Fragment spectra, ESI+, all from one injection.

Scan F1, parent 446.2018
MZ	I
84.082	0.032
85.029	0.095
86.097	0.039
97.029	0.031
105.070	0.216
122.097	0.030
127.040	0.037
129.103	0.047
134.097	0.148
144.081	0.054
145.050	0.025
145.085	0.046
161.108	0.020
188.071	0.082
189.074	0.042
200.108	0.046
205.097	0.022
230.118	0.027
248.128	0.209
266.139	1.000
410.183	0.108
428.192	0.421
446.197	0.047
Composition C20H32NO10+; not identified further. Likely class: Organooxygen compounds. Confidence 1.00. tR 1.8 min.
Peak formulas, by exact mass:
428.192: C20H30NO9+
410.183: C20H28NO8+
266.139: C14H20NO4+
248.128: C14H18NO3+
200.108: C13H14NO+
188.071: C11H10NO2+
144.081: C10H10N+
134.097: C9H12N+
105.070: C8H9+
85.029: C4H5O2+

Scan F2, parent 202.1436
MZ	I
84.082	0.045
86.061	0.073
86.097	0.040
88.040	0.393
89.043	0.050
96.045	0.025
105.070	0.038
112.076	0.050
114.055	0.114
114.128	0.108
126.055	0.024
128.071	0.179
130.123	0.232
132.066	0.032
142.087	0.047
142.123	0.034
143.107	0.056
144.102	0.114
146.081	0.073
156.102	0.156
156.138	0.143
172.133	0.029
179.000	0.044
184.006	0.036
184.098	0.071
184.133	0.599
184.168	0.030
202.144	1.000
Composition C10H20NO3+; not identified further. Likely class: Carboxylic acids and derivatives. Confidence 1.00. tR 1.9 min.
Peak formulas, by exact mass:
202.144: C10H20NO3+ (precursor)
184.133: C10H18NO2+
172.133: C9H18NO2+
156.138: C9H18NO+
156.102: C8H14NO2+
146.081: C6H12NO3+
144.102: C7H14NO2+
143.107: C8H15O2+
142.123: C8H16NO+
142.087: C7H12NO2+
132.066: C5H10NO3+
130.123: C7H16NO+
128.071: C6H10NO2+
114.128: C7H16N+
114.055: C5H8NO2+
112.076: C6H10NO+
105.070: C8H9+
96.045: C5H6NO+
88.040: C3H6NO2+
86.097: C5H12N+
86.061: C4H8NO+
84.082: C5H10N+

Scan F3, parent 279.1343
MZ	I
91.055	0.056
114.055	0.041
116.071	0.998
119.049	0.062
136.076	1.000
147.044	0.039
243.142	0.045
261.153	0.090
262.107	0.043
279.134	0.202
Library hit: tyrosyl-proline; C14H18N2O4; [M+H]+; NC(Cc1ccc(O)cc1)C(=O)N1CCCC1C(=O)O. (Carboxylic acids and derivatives). tR 1.9 min.
Peak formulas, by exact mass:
279.134: C14H19N2O4+ (precursor)
262.107: C14H16NO4+
147.044: C9H7O2+
136.076: C8H10NO+ tyrosine immonium
119.049: C8H7O+
116.071: C5H10NO2+ (*N1CCCC1C(=O)O)
114.055: C5H8NO2+ (*N1CCCC1C(=O)O)
91.055: C7H7+ benzyl/tropylium

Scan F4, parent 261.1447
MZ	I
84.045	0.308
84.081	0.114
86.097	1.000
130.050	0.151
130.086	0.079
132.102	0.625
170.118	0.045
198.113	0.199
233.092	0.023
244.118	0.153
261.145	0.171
[M+H]+ of gamma-Glutamylleucine (C11H20N2O5); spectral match. CC(C)CC(NC(=O)CCC(N)C(=O)O)C(=O)O Isomers are not excluded. (Organic acids and derivatives / Carboxylic acids and derivatives). tR 1.9 min.
Peak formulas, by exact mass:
261.145: C11H21N2O5+ (precursor)
244.118: C11H18NO5+
198.113: C10H16NO3+
170.118: C9H16NO2+
132.102: C6H14NO2+
130.050: C5H8NO3+
86.097: C5H12N+
84.045: C4H6NO+

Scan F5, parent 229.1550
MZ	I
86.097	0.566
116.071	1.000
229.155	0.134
Likely formula C11H20N2O3 ([M+H]+, ion C11H21N2O3+). Likely class: Carboxylic acids and derivatives. Confidence 0.99. tR 2.0 min.
Peak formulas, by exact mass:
229.155: C11H21N2O3+ (precursor)
116.071: C5H10NO2+
86.097: C5H12N+
Possible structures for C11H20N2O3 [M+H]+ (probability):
H-Ile-Pro-OH, CCC(C)C(N)C(=O)N1CCCC1C(=O)O (0.29)
Leucylproline, CC(C)CC(N)C(=O)N1CCCC1C(=O)O (0.17)
not listed (0.54)

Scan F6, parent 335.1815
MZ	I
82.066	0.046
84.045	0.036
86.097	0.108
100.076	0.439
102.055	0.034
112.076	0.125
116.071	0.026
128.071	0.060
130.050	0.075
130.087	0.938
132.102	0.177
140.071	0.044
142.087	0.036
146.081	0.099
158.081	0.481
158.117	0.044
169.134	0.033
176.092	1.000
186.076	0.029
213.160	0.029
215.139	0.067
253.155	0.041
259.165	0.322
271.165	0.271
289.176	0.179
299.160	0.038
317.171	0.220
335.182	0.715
Likely formula C14H26N2O7 ([M+H]+, ion C14H27N2O7+). Likely class: Carboxylic acids and derivatives. Confidence 0.98. tR 2.0 min.
Peak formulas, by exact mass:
335.182: C14H27N2O7+ (precursor)
317.171: C14H25N2O6+
289.176: C13H25N2O5+
271.165: C13H23N2O4+
259.165: C12H23N2O4+
253.155: C13H21N2O3+
215.139: C10H19N2O3+
176.092: C7H14NO4+
158.117: C8H16NO2+
158.081: C7H12NO3+
146.081: C6H12NO3+
140.071: C7H10NO2+
132.102: C6H14NO2+
130.087: C6H12NO2+
130.050: C5H8NO3+
128.071: C6H10NO2+
112.076: C6H10NO+
100.076: C5H10NO+
86.097: C5H12N+
82.066: C5H8N+

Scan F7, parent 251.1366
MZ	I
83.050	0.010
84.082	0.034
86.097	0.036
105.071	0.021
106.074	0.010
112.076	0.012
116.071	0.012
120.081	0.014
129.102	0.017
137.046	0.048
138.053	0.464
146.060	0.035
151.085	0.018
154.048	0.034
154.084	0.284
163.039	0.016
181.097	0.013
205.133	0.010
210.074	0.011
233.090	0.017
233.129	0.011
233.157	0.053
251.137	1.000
Likely formula C11H20N2O3 ([M+Na]+, ion C11H20N2NaO3+). Confidence 0.97. tR 2.0 min.
Peak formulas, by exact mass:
251.137: C11H20N2NaO3+ (precursor)
154.084: C6H13NNaO2+
154.048: C5H9NNaO3+
146.060: C9H8NO+
138.053: C5H9NNaO2+
105.071: C8H9+
86.097: C5H12N+
84.082: C5H10N+
Possible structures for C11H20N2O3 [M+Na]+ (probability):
Leucylproline, CC(C)CC(N)C(=O)N1CCCC1C(=O)O (0.14)
H-Ile-Pro-OH, CCC(C)C(N)C(=O)N1CCCC1C(=O)O (0.08)
Pro-ile, CCC(C)C(NC(=O)C1CCCN1)C(=O)O (0.06)
not listed (0.72)

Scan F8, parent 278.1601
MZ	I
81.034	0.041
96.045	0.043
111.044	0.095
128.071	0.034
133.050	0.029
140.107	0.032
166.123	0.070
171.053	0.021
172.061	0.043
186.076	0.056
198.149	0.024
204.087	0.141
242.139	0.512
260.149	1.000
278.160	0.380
Best ion formula, uncertain: C12H24NO6+. Confidence 0.83. tR 2.0 min.
Peak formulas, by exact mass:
278.160: C12H24NO6+ (precursor)
260.149: C12H22NO5+
242.139: C12H20NO4+
204.087: C8H14NO5+
166.123: C10H16NO+
111.044: C6H7O2+
96.045: C5H6NO+
81.034: C5H5O+

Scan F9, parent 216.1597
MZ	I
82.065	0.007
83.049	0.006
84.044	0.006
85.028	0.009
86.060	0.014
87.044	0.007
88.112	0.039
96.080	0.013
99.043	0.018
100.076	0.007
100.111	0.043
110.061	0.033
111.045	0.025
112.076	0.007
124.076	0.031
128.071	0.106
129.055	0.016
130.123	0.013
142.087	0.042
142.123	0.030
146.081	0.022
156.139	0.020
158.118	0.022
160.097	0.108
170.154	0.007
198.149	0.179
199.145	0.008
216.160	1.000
Likely formula C11H21NO3 ([M+H]+, ion C11H22NO3+). Confidence 0.74. tR 2.0 min.
Peak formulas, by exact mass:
216.160: C11H22NO3+ (precursor)
198.149: C11H20NO2+
160.097: C7H14NO3+
158.118: C8H16NO2+
156.139: C9H18NO+
146.081: C6H12NO3+
142.123: C8H16NO+
142.087: C7H12NO2+
130.123: C7H16NO+
129.055: C6H9O3+
128.071: C6H10NO2+
111.045: C6H7O2+
110.061: C6H8NO+
100.111: C6H14N+
99.043: C5H7O2+
96.080: C6H10N+
88.112: C5H14N+
87.044: C4H7O2+
86.060: C4H8NO+
85.028: C4H5O2+

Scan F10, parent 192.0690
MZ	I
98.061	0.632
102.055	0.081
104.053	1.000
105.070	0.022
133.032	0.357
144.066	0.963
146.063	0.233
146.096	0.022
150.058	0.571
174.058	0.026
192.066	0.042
[M+H]+, C7H13NO3S, CSCCC(NC(C)=O)C(=O)O, N-acetyl-dl-methionine [level 2] Alternative with the same formula: CCCC(=O)NC(CS)C(=O)O. (Organic acids and derivatives / Carboxylic acids and derivatives). tR 2.0 min.
Peak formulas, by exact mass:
174.058: C7H12NO2S+
150.058: C5H12NO2S+
146.063: C6H12NOS+
144.066: C6H10NO3+
133.032: C5H9O2S+
104.053: C4H10NS+
102.055: C4H8NO2+
98.061: C5H8NO+

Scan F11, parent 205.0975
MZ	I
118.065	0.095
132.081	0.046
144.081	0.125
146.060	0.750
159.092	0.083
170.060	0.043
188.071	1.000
[M+H]+ of Tryptophan (C11H12N2O2); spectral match. c1[nH]c2ccccc2c1CC(N)C(=O)O The spectrum does not separate it from O=C(O)CNCc1c[nH]c2ccccc12. tR 2.1 min.
Peak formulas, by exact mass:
188.071: C11H10NO2+
170.060: C11H8NO+
159.092: C10H11N2+
146.060: C9H8NO+
144.081: C10H10N+
132.081: C9H10N+
118.065: C8H8N+

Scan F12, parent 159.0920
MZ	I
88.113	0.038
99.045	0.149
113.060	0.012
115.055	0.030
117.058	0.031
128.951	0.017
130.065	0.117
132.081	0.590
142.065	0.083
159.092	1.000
Composition C10H11N2+; not identified further. Confidence 1.00. tR 2.1 min.
Peak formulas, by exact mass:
159.092: C10H11N2+ (precursor)
142.065: C10H8N+
132.081: C9H10N+
130.065: C9H8N+
115.055: C9H7+

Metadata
Organism or sample type: Mus musculus
Acquired on: Q Exactive
Study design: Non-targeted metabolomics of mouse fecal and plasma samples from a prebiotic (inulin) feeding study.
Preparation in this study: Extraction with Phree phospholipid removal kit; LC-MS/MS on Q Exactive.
This injection: extract: Phree phospholipid removal kit; material: feces; treatment: inulin prebiotic
Dataset: Plasma and Fecal Samples
Tags: metabolomics, plasma
